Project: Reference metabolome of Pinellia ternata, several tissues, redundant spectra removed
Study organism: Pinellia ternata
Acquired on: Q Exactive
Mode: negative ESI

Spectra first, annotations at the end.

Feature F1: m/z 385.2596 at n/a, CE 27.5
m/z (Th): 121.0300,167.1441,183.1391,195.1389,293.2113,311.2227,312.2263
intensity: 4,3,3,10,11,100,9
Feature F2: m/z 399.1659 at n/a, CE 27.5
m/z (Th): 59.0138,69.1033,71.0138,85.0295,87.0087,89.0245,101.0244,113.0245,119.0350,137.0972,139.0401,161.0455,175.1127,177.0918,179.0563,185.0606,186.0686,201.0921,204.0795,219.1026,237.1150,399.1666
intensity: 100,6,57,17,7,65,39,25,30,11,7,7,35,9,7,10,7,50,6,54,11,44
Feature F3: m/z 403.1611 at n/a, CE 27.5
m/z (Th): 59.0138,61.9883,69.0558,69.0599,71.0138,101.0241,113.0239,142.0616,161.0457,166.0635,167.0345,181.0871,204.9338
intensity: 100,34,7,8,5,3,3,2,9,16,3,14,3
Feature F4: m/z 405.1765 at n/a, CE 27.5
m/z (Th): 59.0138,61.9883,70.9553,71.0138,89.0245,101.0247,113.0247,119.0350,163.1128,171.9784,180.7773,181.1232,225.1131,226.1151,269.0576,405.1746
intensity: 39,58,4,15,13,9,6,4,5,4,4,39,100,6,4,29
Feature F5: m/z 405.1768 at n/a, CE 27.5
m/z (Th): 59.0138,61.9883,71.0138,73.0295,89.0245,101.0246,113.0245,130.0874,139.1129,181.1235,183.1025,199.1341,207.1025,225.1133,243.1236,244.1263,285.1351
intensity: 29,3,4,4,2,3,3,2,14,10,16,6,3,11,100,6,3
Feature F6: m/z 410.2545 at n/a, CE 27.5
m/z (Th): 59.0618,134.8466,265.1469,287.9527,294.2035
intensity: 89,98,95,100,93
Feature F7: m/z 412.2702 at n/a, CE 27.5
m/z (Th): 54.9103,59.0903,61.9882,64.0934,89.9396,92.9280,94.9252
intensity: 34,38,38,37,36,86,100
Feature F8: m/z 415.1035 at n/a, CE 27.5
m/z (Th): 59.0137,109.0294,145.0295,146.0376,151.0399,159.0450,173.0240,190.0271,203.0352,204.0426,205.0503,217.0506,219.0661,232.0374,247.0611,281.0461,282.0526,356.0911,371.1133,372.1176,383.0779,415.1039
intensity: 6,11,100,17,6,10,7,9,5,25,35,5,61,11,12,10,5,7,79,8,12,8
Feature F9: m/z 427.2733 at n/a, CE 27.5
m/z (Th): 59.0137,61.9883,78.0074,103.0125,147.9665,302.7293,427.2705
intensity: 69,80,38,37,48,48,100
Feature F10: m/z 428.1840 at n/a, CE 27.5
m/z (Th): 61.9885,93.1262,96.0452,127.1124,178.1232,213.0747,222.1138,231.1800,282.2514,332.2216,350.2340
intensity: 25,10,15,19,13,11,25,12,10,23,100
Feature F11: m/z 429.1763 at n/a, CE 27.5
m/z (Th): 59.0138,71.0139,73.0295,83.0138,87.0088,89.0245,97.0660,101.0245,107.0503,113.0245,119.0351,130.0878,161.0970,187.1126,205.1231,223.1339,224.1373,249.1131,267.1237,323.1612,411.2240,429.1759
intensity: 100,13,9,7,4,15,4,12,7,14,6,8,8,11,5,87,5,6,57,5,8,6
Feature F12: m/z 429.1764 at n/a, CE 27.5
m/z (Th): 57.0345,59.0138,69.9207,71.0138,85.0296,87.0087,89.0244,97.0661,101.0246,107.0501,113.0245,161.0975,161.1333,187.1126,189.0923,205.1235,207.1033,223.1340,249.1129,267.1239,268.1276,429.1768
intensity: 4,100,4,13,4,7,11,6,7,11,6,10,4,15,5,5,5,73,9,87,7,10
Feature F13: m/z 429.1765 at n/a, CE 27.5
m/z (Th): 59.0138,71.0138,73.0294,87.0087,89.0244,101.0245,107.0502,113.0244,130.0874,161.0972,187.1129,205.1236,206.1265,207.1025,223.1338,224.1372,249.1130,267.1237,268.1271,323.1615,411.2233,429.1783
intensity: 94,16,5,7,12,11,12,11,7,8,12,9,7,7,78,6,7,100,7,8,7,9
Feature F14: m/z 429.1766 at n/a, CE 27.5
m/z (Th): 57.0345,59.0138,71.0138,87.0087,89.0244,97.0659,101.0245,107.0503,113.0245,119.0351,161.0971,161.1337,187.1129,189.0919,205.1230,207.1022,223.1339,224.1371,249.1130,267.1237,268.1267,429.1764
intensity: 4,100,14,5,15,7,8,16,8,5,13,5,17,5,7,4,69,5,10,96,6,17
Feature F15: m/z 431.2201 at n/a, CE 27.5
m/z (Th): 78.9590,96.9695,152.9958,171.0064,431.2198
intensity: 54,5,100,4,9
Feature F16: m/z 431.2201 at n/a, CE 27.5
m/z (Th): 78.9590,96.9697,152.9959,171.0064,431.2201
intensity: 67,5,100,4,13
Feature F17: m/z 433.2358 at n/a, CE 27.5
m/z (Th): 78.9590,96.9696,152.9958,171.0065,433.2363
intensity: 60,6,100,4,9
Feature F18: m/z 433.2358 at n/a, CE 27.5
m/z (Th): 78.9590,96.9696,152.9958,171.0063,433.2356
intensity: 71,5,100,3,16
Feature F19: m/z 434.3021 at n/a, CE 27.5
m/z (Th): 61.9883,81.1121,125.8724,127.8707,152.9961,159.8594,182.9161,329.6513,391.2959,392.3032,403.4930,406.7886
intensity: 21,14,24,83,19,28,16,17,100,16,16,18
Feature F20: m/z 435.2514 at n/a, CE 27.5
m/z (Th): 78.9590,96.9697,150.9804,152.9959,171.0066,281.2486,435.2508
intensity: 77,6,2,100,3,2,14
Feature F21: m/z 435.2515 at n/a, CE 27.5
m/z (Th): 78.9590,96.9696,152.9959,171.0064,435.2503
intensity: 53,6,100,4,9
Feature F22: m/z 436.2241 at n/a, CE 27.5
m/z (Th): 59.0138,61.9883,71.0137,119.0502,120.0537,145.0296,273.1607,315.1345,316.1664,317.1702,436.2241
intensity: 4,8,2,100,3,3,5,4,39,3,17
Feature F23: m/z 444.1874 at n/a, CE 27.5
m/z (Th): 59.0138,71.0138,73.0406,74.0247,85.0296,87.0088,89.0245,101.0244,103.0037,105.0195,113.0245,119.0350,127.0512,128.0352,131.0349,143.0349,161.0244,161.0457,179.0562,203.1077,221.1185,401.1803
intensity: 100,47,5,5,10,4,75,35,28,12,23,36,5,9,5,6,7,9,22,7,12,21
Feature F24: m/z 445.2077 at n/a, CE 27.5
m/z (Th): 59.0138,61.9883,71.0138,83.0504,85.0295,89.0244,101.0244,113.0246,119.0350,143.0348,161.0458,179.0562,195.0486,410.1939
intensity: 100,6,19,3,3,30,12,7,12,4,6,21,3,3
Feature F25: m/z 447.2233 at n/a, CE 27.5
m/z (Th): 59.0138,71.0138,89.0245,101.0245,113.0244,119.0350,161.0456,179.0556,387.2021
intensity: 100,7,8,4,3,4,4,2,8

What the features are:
F1 (385.2596): Composition C21H37O6-; not identified further.
Peak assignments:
  195.1389 C12H19O2-
  311.2227 C18H31O4- (C3H6O2 lost)
F2 (399.1659): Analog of Benzenepentanoic acid, beta-(hexopyranosyloxy)- (O=C(O)CC(CCc1ccccc1)OC1OC(CO)C(O)C(O)C1O); mass difference +44.0262, +C2H4O. Ion C19H27O9-, neutral C19H28O9. The link is tentative.
Peak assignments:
  59.0138 C2H3O2-
  71.0138 C3H3O2-
  85.0295 C4H5O2-
  87.0087 C3H3O3-
  89.0245 C3H5O3-
  101.0244 C4H5O3-
  113.0245 C5H5O3-
  119.0350 C4H7O4-
  139.0401 C7H7O3-
  161.0455 C6H9O5-
  175.1127 C12H15O-
  179.0563 C6H11O6-
  201.0921 C13H13O2-
  219.1026 C13H15O3-
  399.1666 C19H27O9- (precursor)
F3 (403.1611): Composition C18H27O10-; not identified further.
Peak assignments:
  59.0138 C2H3O2-
  71.0138 C3H3O2-
  161.0457 C6H9O5-
  166.0635 C9H10O3-•
  181.0871 C10H13O3-
F4 (405.1765): Composition C18H29O10-; not identified further.
Peak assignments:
  59.0138 C2H3O2-
  71.0138 C3H3O2-
  89.0245 C3H5O3-
  101.0247 C4H5O3-
  113.0247 C5H5O3-
  119.0350 C4H7O4-
  163.1128 C11H15O-
  181.1232 C11H17O2-
  225.1131 C12H17O4-
  405.1746 C18H29O10- (precursor)
F5 (405.1768): Composition C18H29O10-; not identified further.
Peak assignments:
  59.0138 C2H3O2-
  73.0295 C3H5O2-
  139.1129 C9H15O-
  181.1235 C11H17O2-
  183.1025 C10H15O3-
  199.1341 C11H19O3-
  225.1133 C12H17O4-
  243.1236 C12H19O5-
F6 (410.2545): No annotation.
F7 (412.2702): No annotation.
F8 (415.1035): Ion C21H19O9-, likely [M-H]- of C21H20O9; structure open.
Peak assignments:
  59.0137 C2H3O2-
  109.0294 C6H5O2-
  145.0295 C9H5O2-
  146.0376 C9H6O2-•
  151.0399 C8H7O3-
  159.0450 C10H7O2-
  203.0352 C11H7O4-
  204.0426 C11H8O4-•
  205.0503 C11H9O4-
  217.0506 C12H9O4-
  219.0661 C12H11O4-
  232.0374 C12H8O5-•
  247.0611 C13H11O5-
  281.0461 C16H9O5-
  371.1133 C20H19O7- (CO2 lost)
  383.0779 C20H15O8- (CH4O lost)
  415.1039 C21H19O9- (precursor)
F9 (427.2733): No confident match or formula.
F10 (428.1840): No confident match or formula.
F11 (429.1763): Ion C20H29O10-, likely [M-H]- of C20H30O10; structure open.
Peak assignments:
  59.0138 C2H3O2-
  71.0139 C3H3O2-
  73.0295 C3H5O2-
  83.0138 C4H3O2-
  87.0088 C3H3O3-
  89.0245 C3H5O3-
  97.0660 C6H9O-
  101.0245 C4H5O3-
  107.0503 C7H7O-
  113.0245 C5H5O3-
  119.0351 C4H7O4-
  161.0970 C11H13O-
  187.1126 C13H15O-
  205.1231 C13H17O2-
  223.1339 C13H19O3-
  249.1131 C14H17O4-
  267.1237 C14H19O5-
  429.1759 C20H29O10- (precursor)
F12 (429.1764): Ion C20H29O10-, likely [M-H]- of C20H30O10; structure open.
Peak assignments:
  57.0345 C3H5O-
  59.0138 C2H3O2-
  71.0138 C3H3O2-
  85.0296 C4H5O2-
  87.0087 C3H3O3-
  89.0244 C3H5O3-
  97.0661 C6H9O-
  101.0246 C4H5O3-
  107.0501 C7H7O-
  113.0245 C5H5O3-
  161.0975 C11H13O-
  161.1333 C12H17-
  187.1126 C13H15O-
  189.0923 C12H13O2-
  205.1235 C13H17O2-
  207.1033 C12H15O3-
  223.1340 C13H19O3-
  249.1129 C14H17O4-
  267.1239 C14H19O5-
  429.1768 C20H29O10- (precursor)
F13 (429.1765): Ion C20H29O10-, likely [M-H]- of C20H30O10; structure open.
Peak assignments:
  59.0138 C2H3O2-
  71.0138 C3H3O2-
  73.0294 C3H5O2-
  87.0087 C3H3O3-
  89.0244 C3H5O3-
  101.0245 C4H5O3-
  107.0502 C7H7O-
  113.0244 C5H5O3-
  161.0972 C11H13O-
  187.1129 C13H15O-
  205.1236 C13H17O2-
  207.1025 C12H15O3-
  223.1338 C13H19O3-
  249.1130 C14H17O4-
  267.1237 C14H19O5-
  429.1783 C20H29O10- (precursor)
F14 (429.1766): Ion C20H29O10-, likely [M-H]- of C20H30O10; structure open.
Peak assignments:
  59.0138 C2H3O2-
  71.0138 C3H3O2-
  87.0087 C3H3O3-
  89.0244 C3H5O3-
  97.0659 C6H9O-
  101.0245 C4H5O3-
  107.0503 C7H7O-
  113.0245 C5H5O3-
  119.0351 C4H7O4-
  161.0971 C11H13O-
  161.1337 C12H17-
  187.1129 C13H15O-
  189.0919 C12H13O2-
  205.1230 C13H17O2-
  223.1339 C13H19O3-
  249.1130 C14H17O4-
  267.1237 C14H19O5-
  429.1764 C20H29O10- (precursor)
F15 (431.2201): Lipid LPA 18:3 (C21H37O7P, [M-H]-); chains and positions are not fixed.
Peak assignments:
  78.9590 O3P-
  96.9695 H2O4P-
  152.9958 C3H6O5P-
  431.2198 C21H36O7P- (precursor)
F16 (431.2201): Lipid LPA 18:3 (C21H37O7P, [M-H]-); chains and positions are not fixed.
Peak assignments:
  78.9590 O3P-
  96.9697 H2O4P-
  152.9959 C3H6O5P-
  171.0064 C3H8O6P-
  431.2201 C21H36O7P- (precursor)
F17 (433.2358): Ion C21H38O7P-, likely [M-H]- of C21H39O7P; structure open.
Peak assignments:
  78.9590 O3P-
  96.9696 H2O4P-
  152.9958 C3H6O5P-
  433.2363 C21H38O7P- (precursor)
F18 (433.2358): Ion C21H38O7P-, likely [M-H]- of C21H39O7P; structure open. Likely class: Glycerophospholipids.
Peak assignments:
  78.9590 O3P-
  96.9696 H2O4P-
  152.9958 C3H6O5P-
  433.2356 C21H38O7P- (precursor)
F19 (434.3021): Unknown.
F20 (435.2514): LPA 18:1, C21H41O7P, [M-H]- (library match).
Peak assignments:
  78.9590 O3P-
  96.9697 H2O4P-
  152.9959 C3H6O5P-
  171.0066 C3H8O6P-
  281.2486 C18H33O2-
  435.2508 C21H40O7P- (precursor)
F21 (435.2515): Ion C21H40O7P-, likely [M-H]- of C21H41O7P; structure open. Likely class: Glycerophospholipids.
Peak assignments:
  78.9590 O3P-
  96.9696 H2O4P-
  152.9959 C3H6O5P-
  171.0064 C3H8O6P-
  435.2503 C21H40O7P- (precursor)
F22 (436.2241): Composition C25H30N3O4-; not identified further. Likely class: Benzene and substituted derivatives.
Peak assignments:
  59.0138 C2H3O2-
  119.0502 C8H7O-
  273.1607 C16H21N2O2-
  316.1664 C17H22N3O3-
  436.2241 C25H30N3O4- (precursor)
F23 (444.1874): Composition C20H30NO10-; not identified further.
Peak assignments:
  59.0138 C2H3O2-
  71.0138 C3H3O2-
  74.0247 C2H4NO2-
  85.0296 C4H5O2-
  87.0088 C3H3O3-
  89.0245 C3H5O3-
  101.0244 C4H5O3-
  103.0037 C3H3O4-
  105.0195 C3H5O4-
  113.0245 C5H5O3-
  119.0350 C4H7O4-
  128.0352 C5H6NO3-
  131.0349 C5H7O4-
  143.0349 C6H7O4-
  161.0244 C9H5O3-
  161.0457 C6H9O5-
  179.0562 C6H11O6-
  203.1077 C13H15O2-
  221.1185 C13H17O3-
F24 (445.2077): Ion C21H33O10-, likely [M-H]- of C21H34O10; structure open. Likely class: Prenol lipids.
Peak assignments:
  59.0138 C2H3O2-
  71.0138 C3H3O2-
  89.0244 C3H5O3-
  101.0244 C4H5O3-
  113.0246 C5H5O3-
  119.0350 C4H7O4-
  143.0348 C6H7O4-
  161.0458 C6H9O5-
  179.0562 C6H11O6-
Ranked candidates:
  CC(C=CC1(O)C(C)(C)CC(OC2OC(CO)C(O)C(O)C2O)CC1(C)O)=CC(=O)O as [M-H]-, p=5%
  CC(=O)C=CC=C1C(C)(C)CC(OC2OC(CO)C(O)C(O)C2O)CC1(C)O as [M+HCOO]-, p=4%
  CC(=CCC(COC1OC(CO)C(O)C(O)C1O)C(C)C(=O)O)CC1CC(C)C(=O)O1 as [M-H]-, p=3%
  something else, p=88%
F25 (447.2233): Composition C21H35O10-; not identified further. Likely class: Prenol lipids.
Peak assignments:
  59.0138 C2H3O2-
  71.0138 C3H3O2-
  89.0245 C3H5O3-
  119.0350 C4H7O4-
  387.2021 C19H31O8- (C2H4O2 lost)
